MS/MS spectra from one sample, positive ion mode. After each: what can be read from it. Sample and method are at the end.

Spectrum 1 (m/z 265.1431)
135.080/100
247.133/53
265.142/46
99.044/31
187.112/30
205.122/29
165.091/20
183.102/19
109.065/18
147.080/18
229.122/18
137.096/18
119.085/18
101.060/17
Composition C15H21O4+; not identified further. Estimated probability 1.00. RT = 5.3 min.
Peak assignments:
- 99.044 C5H7O2+
- 101.060 C5H9O2+
- 109.065 C7H9O+
- 119.085 C9H11+
- 135.080 C9H11O+
- 137.096 C9H13O+
- 147.080 C10H11O+
- 165.091 C10H13O2+
- 183.102 C10H15O3+
- 187.112 C13H15O+
- 205.122 C13H17O2+
- 229.122 C15H17O2+
- 247.133 C15H19O3+
- 265.142 C15H21O4+ (precursor)

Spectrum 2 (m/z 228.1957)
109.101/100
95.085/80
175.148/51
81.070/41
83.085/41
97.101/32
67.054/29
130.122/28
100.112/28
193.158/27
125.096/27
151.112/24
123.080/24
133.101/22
Composition C13H26NO2+; not identified further. Estimated probability 1.00. RT = 5.4 min.
Peak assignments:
- 67.054 C5H7+
- 81.070 C6H9+
- 83.085 C6H11+
- 95.085 C7H11+
- 97.101 C7H13+
- 100.112 C6H14N+
- 109.101 C8H13+
- 123.080 C8H11O+
- 130.122 C7H16NO+
- 133.101 C10H13+
- 151.112 C10H15O+
- 175.148 C13H19+
- 193.158 C13H21O+

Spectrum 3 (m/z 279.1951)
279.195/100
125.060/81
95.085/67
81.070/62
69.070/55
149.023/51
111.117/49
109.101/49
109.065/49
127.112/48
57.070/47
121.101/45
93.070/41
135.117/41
Ion C17H27O3+, likely [M+H]+ of C17H26O3; structure open. Estimated probability 0.76. RT = 5.4 min.
Peak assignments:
- 57.070 C4H9+
- 69.070 C5H9+
- 81.070 C6H9+
- 93.070 C7H9+
- 95.085 C7H11+
- 109.065 C7H9O+
- 109.101 C8H13+
- 111.117 C8H15+
- 121.101 C9H13+
- 125.060 C7H9O2+
- 127.112 C8H15O+
- 135.117 C10H15+
- 279.195 C17H27O3+ (precursor)

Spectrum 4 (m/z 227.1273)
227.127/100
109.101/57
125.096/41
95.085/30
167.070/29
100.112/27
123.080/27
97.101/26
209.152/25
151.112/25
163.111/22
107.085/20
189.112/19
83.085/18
Composition C12H19O4+; not identified further. Estimated probability 0.99. RT = 5.4 min.
Peak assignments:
- 83.085 C6H11+
- 95.085 C7H11+
- 97.101 C7H13+
- 107.085 C8H11+
- 109.101 C8H13+
- 123.080 C8H11O+
- 151.112 C10H15O+
- 163.111 C11H15O+
- 167.070 C9H11O3+
- 189.112 C9H17O4+
- 227.127 C12H19O4+ (precursor)

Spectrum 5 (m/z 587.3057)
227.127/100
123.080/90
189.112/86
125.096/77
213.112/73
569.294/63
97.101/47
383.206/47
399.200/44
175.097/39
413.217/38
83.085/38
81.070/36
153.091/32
Composition C29H47O12+; not identified further. Estimated probability 0.95. RT = 5.4 min.
Peak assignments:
- 81.070 C6H9+
- 83.085 C6H11+
- 97.101 C7H13+
- 123.080 C8H11O+
- 153.091 C9H13O2+
- 175.097 C8H15O4+
- 189.112 C9H17O4+
- 213.112 C11H17O4+
- 227.127 C12H19O4+
- 383.206 C20H31O7+
- 399.200 C20H31O8+
- 413.217 C21H33O8+
- 569.294 C29H45O11+

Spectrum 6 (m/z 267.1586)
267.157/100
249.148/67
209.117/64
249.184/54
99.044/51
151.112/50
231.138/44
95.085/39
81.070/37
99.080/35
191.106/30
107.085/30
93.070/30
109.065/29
Composition C15H23O4+; not identified further. Estimated probability 1.00. RT = 5.5 min.
Peak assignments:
- 81.070 C6H9+
- 93.070 C7H9+
- 95.085 C7H11+
- 99.044 C5H7O2+
- 99.080 C6H11O+
- 107.085 C8H11+
- 109.065 C7H9O+
- 151.112 C10H15O+
- 191.106 C12H15O2+
- 209.117 C12H17O3+
- 231.138 C15H19O2+
- 249.148 C15H21O3+
- 267.157 C15H23O4+ (precursor)
Chance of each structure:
- Dihydroartemisinin, CC1CCC2C(C)C(O)OC3OC4(C)CCC1C32OO4 as [M+H-H2O]+ (6%)
- CC1=COC2OC3(C)CCC4C(C)CCC1C24OO3 as [M+H]+ (6%)
- none of these (88%)

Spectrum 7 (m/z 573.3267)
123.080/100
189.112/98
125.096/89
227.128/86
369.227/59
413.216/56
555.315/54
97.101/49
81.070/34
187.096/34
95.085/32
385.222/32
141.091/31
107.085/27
Best ion formula, uncertain: C29H49O11+. This ion alone may not settle the call. Estimated probability 0.65. RT = 5.5 min.
Peak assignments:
- 81.070 C6H9+
- 95.085 C7H11+
- 97.101 C7H13+
- 107.085 C8H11+
- 123.080 C8H11O+
- 141.091 C8H13O2+
- 187.096 C9H15O4+
- 189.112 C9H17O4+
- 227.128 C12H19O4+
- 369.227 C20H33O6+
- 385.222 C20H33O7+
- 413.216 C21H33O8+
- 555.315 C29H47O10+

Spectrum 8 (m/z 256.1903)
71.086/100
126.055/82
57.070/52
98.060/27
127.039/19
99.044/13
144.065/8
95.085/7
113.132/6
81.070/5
Composition C14H26NO3+; not identified further. Estimated probability 1.00. RT = 5.6 min.
Peak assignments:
- 57.070 C4H9+
- 71.086 C5H11+
- 81.070 C6H9+
- 95.085 C7H11+
- 98.060 C5H8NO+
- 99.044 C5H7O2+
- 113.132 C8H17+
- 126.055 C6H8NO2+
- 127.039 C6H7O3+
- 144.065 C6H10NO3+

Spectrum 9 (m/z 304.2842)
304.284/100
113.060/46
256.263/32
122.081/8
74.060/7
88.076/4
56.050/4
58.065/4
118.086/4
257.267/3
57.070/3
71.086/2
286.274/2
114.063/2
Composition C17H38NO3+; not identified further. Estimated probability 0.99. RT = 5.6 min.
Peak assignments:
- 56.050 C3H6N+
- 57.070 C4H9+
- 58.065 C3H8N+
- 71.086 C5H11+
- 74.060 C3H8NO+
- 88.076 C4H10NO+
- 113.060 C6H9O2+
- 118.086 C5H12NO2+
- 122.081 C4H12NO3+
- 256.263 C16H34NO+
- 286.274 C17H36NO2+
- 304.284 C17H38NO3+ (precursor)

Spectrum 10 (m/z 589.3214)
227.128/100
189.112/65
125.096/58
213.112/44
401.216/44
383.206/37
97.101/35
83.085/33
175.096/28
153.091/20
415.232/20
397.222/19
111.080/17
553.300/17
Composition C29H49O12+; not identified further. Estimated probability 1.00. RT = 5.6 min.
Peak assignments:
- 83.085 C6H11+
- 97.101 C7H13+
- 111.080 C7H11O+
- 153.091 C9H13O2+
- 175.096 C8H15O4+
- 189.112 C9H17O4+
- 213.112 C11H17O4+
- 227.128 C12H19O4+
- 383.206 C20H31O7+
- 397.222 C21H33O7+
- 401.216 C20H33O8+
- 415.232 C21H35O8+
- 553.300 C29H45O10+

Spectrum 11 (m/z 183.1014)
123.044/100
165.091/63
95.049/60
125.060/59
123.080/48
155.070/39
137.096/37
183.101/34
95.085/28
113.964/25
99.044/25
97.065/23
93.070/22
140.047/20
Composition C10H15O3+; not identified further. Estimated probability 1.00. RT = 5.6 min.
Peak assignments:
- 93.070 C7H9+
- 95.049 C6H7O+
- 95.085 C7H11+
- 97.065 C6H9O+
- 99.044 C5H7O2+
- 123.044 C7H7O2+
- 123.080 C8H11O+
- 125.060 C7H9O2+
- 137.096 C9H13O+
- 140.047 C7H8O3+•
- 155.070 C8H11O3+
- 165.091 C10H13O2+
- 183.101 C10H15O3+ (precursor)

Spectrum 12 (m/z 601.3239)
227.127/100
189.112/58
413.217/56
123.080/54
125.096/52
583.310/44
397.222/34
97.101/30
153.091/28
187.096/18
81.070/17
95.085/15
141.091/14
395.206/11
Ion C30H49O12+, likely [M+H]+ of C30H48O12; structure open. Estimated probability 0.93. RT = 5.6 min.
Peak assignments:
- 81.070 C6H9+
- 95.085 C7H11+
- 97.101 C7H13+
- 123.080 C8H11O+
- 141.091 C8H13O2+
- 153.091 C9H13O2+
- 187.096 C9H15O4+
- 189.112 C9H17O4+
- 227.127 C12H19O4+
- 395.206 C21H31O7+
- 397.222 C21H33O7+
- 413.217 C21H33O8+
- 583.310 C30H47O11+

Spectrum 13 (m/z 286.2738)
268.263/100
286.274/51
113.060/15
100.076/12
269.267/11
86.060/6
Ion C17H36NO2+, likely [M+H]+ of C17H35NO2; structure open. Estimated probability 0.93. RT = 5.7 min.
Peak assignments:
- 86.060 C4H8NO+
- 100.076 C5H10NO+
- 113.060 C6H9O2+
- 268.263 C17H34NO+
- 286.274 C17H36NO2+ (precursor)

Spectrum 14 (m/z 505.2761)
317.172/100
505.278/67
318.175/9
Ion C26H42NaO8+, likely [M+Na]+ of C26H42O8; structure open. Estimated probability 0.96. RT = 5.7 min.
Peak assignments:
- 317.172 C17H26NaO4+
- 505.278 C26H42NaO8+ (precursor)

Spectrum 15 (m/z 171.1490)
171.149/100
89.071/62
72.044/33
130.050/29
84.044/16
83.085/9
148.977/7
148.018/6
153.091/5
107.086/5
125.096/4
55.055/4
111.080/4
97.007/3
Ion C9H19N2O+, likely [M+H]+ of C9H18N2O; structure open. Estimated probability 0.91. RT = 5.7 min.
Peak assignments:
- 55.055 C4H7+
- 72.044 C3H6NO+
- 83.085 C6H11+
- 84.044 C4H6NO+
- 89.071 C3H9N2O+
- 107.086 C8H11+
- 111.080 C7H11O+
- 171.149 C9H19N2O+ (precursor)
Chance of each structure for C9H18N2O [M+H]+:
- 3-Cyclohexyl-1,1-dimethylurea, CN(C)C(=O)NC1CCCCC1 (14%)
- none of these (86%)

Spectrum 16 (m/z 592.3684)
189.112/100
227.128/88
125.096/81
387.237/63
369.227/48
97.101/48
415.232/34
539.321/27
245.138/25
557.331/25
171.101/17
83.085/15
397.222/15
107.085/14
Ion C29H54NO11+, likely [M+NH4]+ of C29H50O11; structure open. Estimated probability 1.00. RT = 5.7 min.
Peak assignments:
- 83.085 C6H11+
- 97.101 C7H13+
- 107.085 C8H11+
- 171.101 C9H15O3+
- 189.112 C9H17O4+
- 227.128 C12H19O4+
- 245.138 C12H21O5+
- 369.227 C20H33O6+
- 387.237 C20H35O7+
- 415.232 C21H35O8+
- 539.321 C29H47O9+
- 557.331 C29H49O10+

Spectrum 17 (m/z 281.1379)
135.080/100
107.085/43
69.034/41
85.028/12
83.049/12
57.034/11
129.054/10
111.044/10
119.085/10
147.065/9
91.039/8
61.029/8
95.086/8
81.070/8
Composition C15H21O5+; not identified further. Estimated probability 1.00. RT = 5.7 min.
Peak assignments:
- 57.034 C3H5O+
- 61.029 C2H5O2+
- 69.034 C4H5O+
- 81.070 C6H9+
- 83.049 C5H7O+
- 85.028 C4H5O2+
- 91.039 C3H7O3+
- 95.086 C7H11+
- 107.085 C8H11+
- 111.044 C6H7O2+
- 119.085 C9H11+
- 129.054 C6H9O3+
- 135.080 C9H11O+
- 147.065 C6H11O4+
Chance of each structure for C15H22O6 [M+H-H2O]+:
- Cc1ccc(C2OC(CO)C(O)C(C(O)CO)O2)cc1C (27%)
- Cc1ccc(C2OCC(O)C(C(O)C(O)CO)O2)cc1C (9%)
- Cc1ccc(C2OCC(O)C(C(O)C(O)CO)O2)c(C)c1 (7%)
- none of these (57%)

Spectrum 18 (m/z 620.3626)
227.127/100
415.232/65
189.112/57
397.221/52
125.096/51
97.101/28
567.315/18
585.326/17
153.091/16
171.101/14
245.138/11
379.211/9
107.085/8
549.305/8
Best ion formula, uncertain: C30H54NO12+. RT = 5.8 min.
Peak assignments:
- 97.101 C7H13+
- 107.085 C8H11+
- 153.091 C9H13O2+
- 171.101 C9H15O3+
- 189.112 C9H17O4+
- 227.127 C12H19O4+
- 245.138 C12H21O5+
- 397.221 C21H33O7+
- 415.232 C21H35O8+
- 549.305 C30H45O9+
- 567.315 C30H47O10+
- 585.326 C30H49O11+

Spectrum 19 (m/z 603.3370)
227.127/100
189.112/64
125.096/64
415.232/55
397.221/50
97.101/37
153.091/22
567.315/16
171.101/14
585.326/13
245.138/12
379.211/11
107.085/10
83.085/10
Composition C30H51O12+; not identified further. Estimated probability 0.97. RT = 5.8 min.
Peak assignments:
- 83.085 C6H11+
- 97.101 C7H13+
- 107.085 C8H11+
- 153.091 C9H13O2+
- 171.101 C9H15O3+
- 189.112 C9H17O4+
- 227.127 C12H19O4+
- 245.138 C12H21O5+
- 379.211 C21H31O6+
- 397.221 C21H33O7+
- 415.232 C21H35O8+
- 567.315 C30H47O10+
- 585.326 C30H49O11+

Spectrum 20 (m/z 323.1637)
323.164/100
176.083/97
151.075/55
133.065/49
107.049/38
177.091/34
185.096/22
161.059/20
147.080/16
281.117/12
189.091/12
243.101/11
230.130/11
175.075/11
Best ion formula, uncertain: C21H23O3+. This ion alone may not settle the call. Estimated probability 0.69. RT = 5.8 min.
Peak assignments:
- 107.049 C7H7O+
- 133.065 C9H9O+
- 147.080 C10H11O+
- 151.075 C9H11O2+
- 161.059 C10H9O2+
- 175.075 C11H11O2+
- 176.083 C11H12O2+•
- 177.091 C11H13O2+
- 185.096 C13H13O+
- 189.091 C12H13O2+
- 230.130 C15H18O2+•
- 243.101 C15H15O3+
- 281.117 C18H17O3+
- 323.164 C21H23O3+ (precursor)

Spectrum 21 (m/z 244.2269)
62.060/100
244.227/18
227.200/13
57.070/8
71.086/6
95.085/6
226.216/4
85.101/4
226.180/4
Neutral formula C14H29NO2 ([M+H]+); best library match N-lauroylethanolamine, SMILES CCCCCCCCCCCC(=O)NCCO. Shorthand NAE 12:0. Branching and double-bond position are not determined by this spectrum. RT = 5.9 min.
Peak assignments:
- 57.070 C4H9+
- 62.060 C2H8NO+
- 71.086 C5H11+
- 95.085 C7H11+
- 226.216 C14H28NO+
- 227.200 C14H27O2+
- 244.227 C14H30NO2+ (precursor)

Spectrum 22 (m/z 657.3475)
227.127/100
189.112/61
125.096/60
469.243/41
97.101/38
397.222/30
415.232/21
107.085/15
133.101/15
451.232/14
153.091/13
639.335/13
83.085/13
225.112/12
Ion C33H53O13+, likely [M+H]+ of C33H52O13; structure open. Estimated probability 0.92. RT = 5.9 min.
Peak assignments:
- 83.085 C6H11+
- 97.101 C7H13+
- 107.085 C8H11+
- 133.101 C10H13+
- 153.091 C9H13O2+
- 189.112 C9H17O4+
- 225.112 C12H17O4+
- 227.127 C12H19O4+
- 397.222 C21H33O7+
- 415.232 C21H35O8+
- 451.232 C24H35O8+
- 469.243 C24H37O9+
- 639.335 C33H51O12+

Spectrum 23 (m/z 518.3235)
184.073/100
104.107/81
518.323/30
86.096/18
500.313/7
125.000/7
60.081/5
Lipid: LPC 18:3 (C26H48NO7P, [M+H]+). Double-bond position and branching are not determined. RT = 5.9 min.
Peak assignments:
- 60.081 C3H10N+
- 86.096 C5H12N+
- 104.107 C5H14NO+
- 125.000 C2H6O4P+
- 184.073 C5H15NO4P+
- 500.313 C26H47NO6P+
- 518.323 C26H49NO7P+ (precursor)

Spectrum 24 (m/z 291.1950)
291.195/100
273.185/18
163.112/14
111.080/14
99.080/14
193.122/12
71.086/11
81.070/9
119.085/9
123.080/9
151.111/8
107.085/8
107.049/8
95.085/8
Composition C18H27O3+; not identified further. Estimated probability 1.00. RT = 5.9 min.
Peak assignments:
- 71.086 C5H11+
- 81.070 C6H9+
- 95.085 C7H11+
- 99.080 C6H11O+
- 107.049 C7H7O+
- 107.085 C8H11+
- 111.080 C7H11O+
- 119.085 C9H11+
- 123.080 C8H11O+
- 151.111 C10H15O+
- 163.112 C11H15O+
- 193.122 C12H17O2+
- 273.185 C18H25O2+
- 291.195 C18H27O3+ (precursor)

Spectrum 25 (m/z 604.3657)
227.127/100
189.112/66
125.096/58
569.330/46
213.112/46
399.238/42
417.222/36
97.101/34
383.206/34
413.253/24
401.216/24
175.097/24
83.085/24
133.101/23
Ion C30H54NO11+, likely [M+NH4]+ of C30H50O11; structure open. Estimated probability 0.98. RT = 6.0 min.
Peak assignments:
- 83.085 C6H11+
- 97.101 C7H13+
- 133.101 C10H13+
- 175.097 C8H15O4+
- 189.112 C9H17O4+
- 213.112 C11H17O4+
- 227.127 C12H19O4+
- 383.206 C20H31O7+
- 399.238 C21H35O7+
- 401.216 C20H33O8+
- 413.253 C22H37O7+
- 569.330 C30H49O10+

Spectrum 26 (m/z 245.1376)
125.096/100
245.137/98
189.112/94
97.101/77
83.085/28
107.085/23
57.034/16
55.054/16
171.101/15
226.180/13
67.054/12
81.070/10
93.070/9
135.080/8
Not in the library, but it fragments like Diethyl 2-methyl-3-oxosuccinate (CCOC(=O)C(=O)C(C)C(=O)OCC) offset by +42.0470 = +C3H6. So [M+H]+ of C12H20O5. The scaffold is a hypothesis. RT = 6.0 min.
Peak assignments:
- 55.054 C4H7+
- 57.034 C3H5O+
- 67.054 C5H7+
- 81.070 C6H9+
- 83.085 C6H11+
- 93.070 C7H9+
- 97.101 C7H13+
- 107.085 C8H11+
- 135.080 C9H11O+
- 171.101 C9H15O3+
- 189.112 C9H17O4+
- 245.137 C12H21O5+ (precursor)

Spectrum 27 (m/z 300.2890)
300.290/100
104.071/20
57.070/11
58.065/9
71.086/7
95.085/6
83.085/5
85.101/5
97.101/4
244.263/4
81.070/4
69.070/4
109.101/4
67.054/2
Composition C18H38NO2+; not identified further. Estimated probability 1.00. RT = 6.1 min.
Peak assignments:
- 57.070 C4H9+
- 58.065 C3H8N+
- 67.054 C5H7+
- 69.070 C5H9+
- 71.086 C5H11+
- 81.070 C6H9+
- 83.085 C6H11+
- 85.101 C6H13+
- 95.085 C7H11+
- 97.101 C7H13+
- 104.071 C4H10NO2+
- 109.101 C8H13+
- 244.263 C15H34NO+
- 300.290 C18H38NO2+ (precursor)

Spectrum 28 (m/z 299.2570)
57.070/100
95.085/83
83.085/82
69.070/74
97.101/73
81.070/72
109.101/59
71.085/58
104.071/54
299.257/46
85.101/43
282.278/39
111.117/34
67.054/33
Composition C18H35O3+; not identified further. Estimated probability 1.00. RT = 6.1 min.
Peak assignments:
- 57.070 C4H9+
- 67.054 C5H7+
- 69.070 C5H9+
- 71.085 C5H11+
- 81.070 C6H9+
- 83.085 C6H11+
- 85.101 C6H13+
- 95.085 C7H11+
- 97.101 C7H13+
- 109.101 C8H13+
- 111.117 C8H15+
- 299.257 C18H35O3+ (precursor)

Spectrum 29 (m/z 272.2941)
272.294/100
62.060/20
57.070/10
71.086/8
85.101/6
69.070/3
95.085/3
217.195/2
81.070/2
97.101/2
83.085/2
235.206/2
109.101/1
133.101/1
Ion C17H38NO+, likely [M+H]+ of C17H37NO; structure open. Estimated probability 0.98. RT = 6.1 min.
Peak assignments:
- 57.070 C4H9+
- 62.060 C2H8NO+
- 69.070 C5H9+
- 71.086 C5H11+
- 81.070 C6H9+
- 83.085 C6H11+
- 85.101 C6H13+
- 95.085 C7H11+
- 97.101 C7H13+
- 109.101 C8H13+
- 272.294 C17H38NO+ (precursor)

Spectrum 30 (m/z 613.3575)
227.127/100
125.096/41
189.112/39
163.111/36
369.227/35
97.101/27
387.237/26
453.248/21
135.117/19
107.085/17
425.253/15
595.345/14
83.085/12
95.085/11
Ion C32H53O11+, likely [M+H]+ of C32H52O11; structure open. Estimated probability 0.92. RT = 6.1 min.
Peak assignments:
- 83.085 C6H11+
- 95.085 C7H11+
- 97.101 C7H13+
- 107.085 C8H11+
- 135.117 C10H15+
- 163.111 C11H15O+
- 189.112 C9H17O4+
- 227.127 C12H19O4+
- 369.227 C20H33O6+
- 387.237 C20H35O7+
- 425.253 C23H37O7+
- 453.248 C24H37O8+

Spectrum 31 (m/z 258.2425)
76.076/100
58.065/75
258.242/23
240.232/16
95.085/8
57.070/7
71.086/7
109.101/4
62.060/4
Ion C15H32NO2+, likely [M+H]+ of C15H31NO2; structure open. Likely class: Fatty Acyls. Estimated probability 0.99. RT = 6.1 min.
Peak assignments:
- 57.070 C4H9+
- 58.065 C3H8N+
- 62.060 C2H8NO+
- 71.086 C5H11+
- 76.076 C3H10NO+
- 95.085 C7H11+
- 109.101 C8H13+
- 240.232 C15H30NO+
- 258.242 C15H32NO2+ (precursor)
Chance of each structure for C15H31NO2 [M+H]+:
- Lauric isopropanolamide, CCCCCCCCCCCC(=O)NCC(C)O (30%)
- N-(3-hydroxypropyl)dodecanamide, CCCCCCCCCCCC(=O)NCCCO (3%)
- none of these (67%)

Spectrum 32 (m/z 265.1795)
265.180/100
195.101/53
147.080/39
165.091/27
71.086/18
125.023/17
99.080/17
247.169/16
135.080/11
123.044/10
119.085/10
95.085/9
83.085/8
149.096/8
Composition C16H25O3+; not identified further. Estimated probability 1.00. RT = 6.2 min.
Peak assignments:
- 71.086 C5H11+
- 83.085 C6H11+
- 95.085 C7H11+
- 99.080 C6H11O+
- 119.085 C9H11+
- 123.044 C7H7O2+
- 125.023 C6H5O3+
- 135.080 C9H11O+
- 147.080 C10H11O+
- 149.096 C10H13O+
- 165.091 C10H13O2+
- 195.101 C11H15O3+
- 247.169 C16H23O2+
- 265.180 C16H25O3+ (precursor)

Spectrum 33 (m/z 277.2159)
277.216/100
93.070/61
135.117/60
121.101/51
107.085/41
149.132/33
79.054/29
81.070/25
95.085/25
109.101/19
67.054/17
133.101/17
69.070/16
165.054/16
Composition C18H29O2+; not identified further. Estimated probability 1.00. RT = 6.2 min.
Peak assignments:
- 67.054 C5H7+
- 69.070 C5H9+
- 79.054 C6H7+
- 81.070 C6H9+
- 93.070 C7H9+
- 95.085 C7H11+
- 107.085 C8H11+
- 109.101 C8H13+
- 121.101 C9H13+
- 133.101 C10H13+
- 135.117 C10H15+
- 149.132 C11H17+
- 277.216 C18H29O2+ (precursor)

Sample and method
Source given for the study: built environment
Mass spectrometer: Q Exactive
Preparation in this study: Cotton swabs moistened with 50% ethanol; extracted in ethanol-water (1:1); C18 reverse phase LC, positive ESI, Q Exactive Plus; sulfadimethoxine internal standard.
Sample metadata: material: metal surface swab; setting: teaching building; surface location: elevator_floorButton; method: C18 positive ESI Q Exactive Plus; extract: 50% ethanol
Study: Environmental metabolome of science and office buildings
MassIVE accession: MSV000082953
